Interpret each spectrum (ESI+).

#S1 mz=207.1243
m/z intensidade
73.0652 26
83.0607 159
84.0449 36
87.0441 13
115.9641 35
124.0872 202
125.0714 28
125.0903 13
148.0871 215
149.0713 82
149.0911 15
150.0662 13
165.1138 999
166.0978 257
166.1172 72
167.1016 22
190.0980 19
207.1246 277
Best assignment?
Likely formula C10H14N4O ([M+H]+, ion C10H15N4O+). Confidence 0.80. RT = 338 s.
Fragment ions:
  207.1246: C10H15N4O+ precursor
  166.0978: C8H12N3O+
  165.1138: C8H13N4+
  149.0713: C8H9N2O+
  148.0871: C8H10N3+
  124.0872: C6H10N3+
  83.0607: C4H7N2+

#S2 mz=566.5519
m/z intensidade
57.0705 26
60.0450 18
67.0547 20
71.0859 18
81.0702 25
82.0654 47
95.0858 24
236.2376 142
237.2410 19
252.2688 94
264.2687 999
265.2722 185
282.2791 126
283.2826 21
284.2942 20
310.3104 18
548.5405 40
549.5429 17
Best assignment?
Lipid: Cer 18:1;O2/18:0 (C36H71NO3, [M+H]+). Double-bond positions are not determined. RT = 338 s.
Fragment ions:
  282.2791: C18H36NO+
  264.2687: C18H34N+
  252.2688: C17H34N+
  236.2376: C16H30N+
  82.0654: C5H8N+

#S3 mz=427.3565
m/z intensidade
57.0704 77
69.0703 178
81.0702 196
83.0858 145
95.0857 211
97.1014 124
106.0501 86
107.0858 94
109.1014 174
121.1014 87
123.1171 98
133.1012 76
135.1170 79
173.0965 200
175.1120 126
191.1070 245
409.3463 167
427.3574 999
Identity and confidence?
Ion formula C29H47O2+; adduct and structure open. Class: Steroids and steroid derivatives. Confidence 0.98. RT = 338 s.
Chance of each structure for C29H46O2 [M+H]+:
  CCC(CCC(C)C1CCC2(C)C1CCC1C2CC(=O)C2=CC(=O)CCC21C)C(C)C: 0.07
  CCC(CCC(C)C1CCC2C3=CC(=O)C4CC(=O)CCC4(C)C3CCC21C)C(C)C (in silico): 0.06
  other: 0.87
Fragment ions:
  427.3574: C29H47O2+ precursor
  409.3463: C29H45O+
  191.1070: C12H15O2+
  175.1120: C12H15O+
  173.0965: C12H13O+
  135.1170: C10H15+
  133.1012: C10H13+
  123.1171: C9H15+
  121.1014: C9H13+
  109.1014: C8H13+
  107.0858: C8H11+
  97.1014: C7H13+
  95.0857: C7H11+
  83.0858: C6H11+
  81.0702: C6H9+
  69.0703: C5H9+
  57.0704: C4H9+

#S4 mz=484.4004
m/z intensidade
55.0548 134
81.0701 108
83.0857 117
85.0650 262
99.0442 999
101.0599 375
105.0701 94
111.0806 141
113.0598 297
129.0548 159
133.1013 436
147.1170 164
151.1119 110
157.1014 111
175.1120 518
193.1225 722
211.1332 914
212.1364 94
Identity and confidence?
Likely formula C28H50O5 ([M+NH4]+, ion C28H54NO5+). Confidence 0.96. RT = 340 s.
Fragment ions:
  211.1332: C12H19O3+
  193.1225: C12H17O2+
  175.1120: C12H15O+
  157.1014: C12H13+
  151.1119: C10H15O+
  147.1170: C11H15+
  133.1013: C10H13+
  129.0548: C6H9O3+
  113.0598: C6H9O2+
  111.0806: C7H11O+
  105.0701: C8H9+
  101.0599: C5H9O2+
  99.0442: C5H7O2+
  85.0650: C5H9O+
  83.0857: C6H11+
  81.0701: C6H9+
  55.0548: C4H7+

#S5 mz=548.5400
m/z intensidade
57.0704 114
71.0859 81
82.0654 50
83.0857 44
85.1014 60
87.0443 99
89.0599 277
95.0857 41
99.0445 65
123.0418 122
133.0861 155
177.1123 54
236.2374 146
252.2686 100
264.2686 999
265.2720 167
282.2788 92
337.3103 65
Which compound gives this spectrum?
Cer 18:1;O2/18:0, C36H71NO3, [M+H-H2O]+; ceramide by its class-specific fragments. RT = 341 s.
Fragment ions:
  337.3103: C22H41O2+
  282.2788: C18H36NO+
  264.2686: C18H34N+
  252.2686: C17H34N+
  236.2374: C16H30N+
  99.0445: C5H7O2+
  95.0857: C7H11+
  87.0443: C4H7O2+
  85.1014: C6H13+
  83.0857: C6H11+
  82.0654: C5H8N+
  71.0859: C5H11+
  57.0704: C4H9+

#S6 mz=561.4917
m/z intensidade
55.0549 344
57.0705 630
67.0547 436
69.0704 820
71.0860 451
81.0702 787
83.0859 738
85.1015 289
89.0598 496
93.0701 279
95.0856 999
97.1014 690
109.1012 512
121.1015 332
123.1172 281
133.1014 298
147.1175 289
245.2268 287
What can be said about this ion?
Ion formula C36H65O4+; adduct and structure open. Confidence 1.00. RT = 341 s.
Fragment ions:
  245.2268: C18H29+
  147.1175: C11H15+
  133.1014: C10H13+
  123.1172: C9H15+
  121.1015: C9H13+
  109.1012: C8H13+
  97.1014: C7H13+
  95.0856: C7H11+
  93.0701: C7H9+
  85.1015: C6H13+
  83.0859: C6H11+
  81.0702: C6H9+
  71.0860: C5H11+
  69.0704: C5H9+
  67.0547: C5H7+
  57.0705: C4H9+
  55.0549: C4H7+

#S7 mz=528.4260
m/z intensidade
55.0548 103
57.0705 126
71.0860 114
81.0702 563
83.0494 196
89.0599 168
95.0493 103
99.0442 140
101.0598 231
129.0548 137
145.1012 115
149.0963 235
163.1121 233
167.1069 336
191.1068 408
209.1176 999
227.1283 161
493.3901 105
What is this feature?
Likely formula C30H54O6 ([M+NH4]+, ion C30H58NO6+). Confidence 0.95. RT = 342 s.
Fragment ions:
  493.3901: C30H53O5+
  227.1283: C12H19O4+
  209.1176: C12H17O3+
  191.1068: C12H15O2+
  167.1069: C10H15O2+
  163.1121: C11H15O+
  149.0963: C10H13O+
  145.1012: C11H13+
  129.0548: C6H9O3+
  101.0598: C5H9O2+
  99.0442: C5H7O2+
  95.0493: C6H7O+
  83.0494: C5H7O+
  81.0702: C6H9+
  71.0860: C5H11+
  57.0705: C4H9+
  55.0548: C4H7+

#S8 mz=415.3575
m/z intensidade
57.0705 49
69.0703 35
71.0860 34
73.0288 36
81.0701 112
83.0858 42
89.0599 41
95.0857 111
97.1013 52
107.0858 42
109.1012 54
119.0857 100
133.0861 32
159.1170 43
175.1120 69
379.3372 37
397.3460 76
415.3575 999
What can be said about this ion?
Likely formula C28H46O2 ([M+H]+, ion C28H47O2+). Class: Steroids and steroid derivatives. Confidence 0.83. RT = 345 s.
Chance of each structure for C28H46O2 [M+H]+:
  7-Ketocampesterol, CC(C)C(C)CCC(C)C1CCC2C3C(=O)C=C4CC(O)CCC4(C)C3CCC12C: 0.12
  CC(C)C(C)CCC(C)C1CCC2C3C(C=O)=C4CC(O)CCC4(C)C3CCC12C: 0.10
  5a-Campestan-3,6-dion, CC(C)C(C)CCC(C)C1CCC2C3CC(=O)C4CC(=O)CCC4(C)C3CCC12C: 0.04
  CCC(CCCC1CCC2C3C(=O)C=C4CC(O)CCC4(C)C3CCC12C)C(C)C: 0.04
  CC(CCCC(C)(C)C)C1CCC2C3C(=O)C=C4CC(O)CCC4(C)C3CCC12C: 0.03
  other: 0.67
Fragment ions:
  415.3575: C28H47O2+ precursor
  397.3460: C28H45O+
  379.3372: C28H43+
  175.1120: C12H15O+
  159.1170: C12H15+
  119.0857: C9H11+
  109.1012: C8H13+
  107.0858: C8H11+
  97.1013: C7H13+
  95.0857: C7H11+
  83.0858: C6H11+
  81.0701: C6H9+
  73.0288: C3H5O2+
  71.0860: C5H11+
  69.0703: C5H9+
  57.0705: C4H9+

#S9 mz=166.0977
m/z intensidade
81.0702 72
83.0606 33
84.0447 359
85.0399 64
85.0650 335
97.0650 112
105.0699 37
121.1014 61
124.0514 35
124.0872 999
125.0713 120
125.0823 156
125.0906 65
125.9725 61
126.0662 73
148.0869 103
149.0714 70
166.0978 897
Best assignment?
Likely formula C8H11N3O ([M+H]+, ion C8H12N3O+). Confidence 0.92. RT = 347 s.
Chance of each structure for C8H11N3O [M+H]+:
  1-(4,6-dimethyl-1,3,5-triazin-2-yl)propan-2-one, CC(=O)Cc1nc(C)nc(C)n1: 0.07
  CC(=O)Nc1cnc(C)nc1C (in silico): 0.06
  N-(2,6-dimethylpyrimidin-4-yl)acetamide, CC(=O)Nc1cc(C)nc(C)n1 (in silico): 0.03
  other: 0.84
Fragment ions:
  166.0978: C8H12N3O+ precursor
  149.0714: C8H9N2O+
  148.0869: C8H10N3+
  126.0662: C5H8N3O+
  125.0713: C6H9N2O+
  124.0872: C6H10N3+
  97.0650: C6H9O+
  85.0650: C5H9O+
  85.0399: C3H5N2O+
  84.0447: C4H6NO+
  81.0702: C6H9+

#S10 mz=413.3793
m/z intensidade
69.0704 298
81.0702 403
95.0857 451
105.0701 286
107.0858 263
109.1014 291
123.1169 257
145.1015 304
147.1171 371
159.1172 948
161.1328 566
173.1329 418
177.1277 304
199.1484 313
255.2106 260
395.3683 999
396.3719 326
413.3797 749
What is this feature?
Ion formula C29H49O+; adduct and structure open. Class: Steroids and steroid derivatives. Confidence 1.00. RT = 348 s.
Fragment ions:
  413.3797: C29H49O+ precursor
  395.3683: C29H47+
  255.2106: C19H27+
  199.1484: C15H19+
  177.1277: C12H17O+
  173.1329: C13H17+
  161.1328: C12H17+
  159.1172: C12H15+
  147.1171: C11H15+
  145.1015: C11H13+
  123.1169: C9H15+
  109.1014: C8H13+
  107.0858: C8H11+
  105.0701: C8H9+
  95.0857: C7H11+
  81.0702: C6H9+
  69.0704: C5H9+

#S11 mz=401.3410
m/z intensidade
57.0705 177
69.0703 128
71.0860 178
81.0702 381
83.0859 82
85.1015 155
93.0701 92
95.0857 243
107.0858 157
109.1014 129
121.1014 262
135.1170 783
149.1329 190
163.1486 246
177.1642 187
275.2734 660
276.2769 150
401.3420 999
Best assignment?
Ion formula C27H45O2+; adduct and structure open. Confidence 1.00. RT = 348 s.
Fragment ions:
  401.3420: C27H45O2+ precursor
  275.2734: C20H35+
  177.1642: C13H21+
  163.1486: C12H19+
  149.1329: C11H17+
  135.1170: C10H15+
  121.1014: C9H13+
  109.1014: C8H13+
  107.0858: C8H11+
  95.0857: C7H11+
  93.0701: C7H9+
  85.1015: C6H13+
  83.0859: C6H11+
  81.0702: C6H9+
  71.0860: C5H11+
  69.0703: C5H9+
  57.0705: C4H9+

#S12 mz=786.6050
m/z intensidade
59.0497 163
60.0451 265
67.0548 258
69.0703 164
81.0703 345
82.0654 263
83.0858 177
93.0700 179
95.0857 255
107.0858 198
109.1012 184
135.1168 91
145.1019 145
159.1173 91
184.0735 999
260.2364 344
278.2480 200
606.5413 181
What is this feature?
PC 36:2, C44H84NO8P, [M+H]+; phosphatidylcholine by its class-specific fragments. RT = 350 s.
Fragment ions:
  278.2480: C18H32NO+
  260.2364: C18H30N+
  184.0735: C5H15NO4P+
  159.1173: C12H15+
  145.1019: C11H13+
  135.1168: C10H15+
  109.1012: C8H13+
  107.0858: C8H11+
  95.0857: C7H11+
  93.0700: C7H9+
  83.0858: C6H11+
  82.0654: C5H8N+
  81.0703: C6H9+
  69.0703: C5H9+
  67.0548: C5H7+
  60.0451: C2H6NO+
  59.0497: C3H7O+

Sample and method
Sample origin: Homo sapiens
Acquired on: Q Exactive
Study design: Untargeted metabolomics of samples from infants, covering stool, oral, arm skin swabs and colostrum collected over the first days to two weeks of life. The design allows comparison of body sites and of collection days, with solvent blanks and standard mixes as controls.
Time: day 2
Extract: ethanol-water (9:1)
Method: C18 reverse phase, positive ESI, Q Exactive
Material: feces
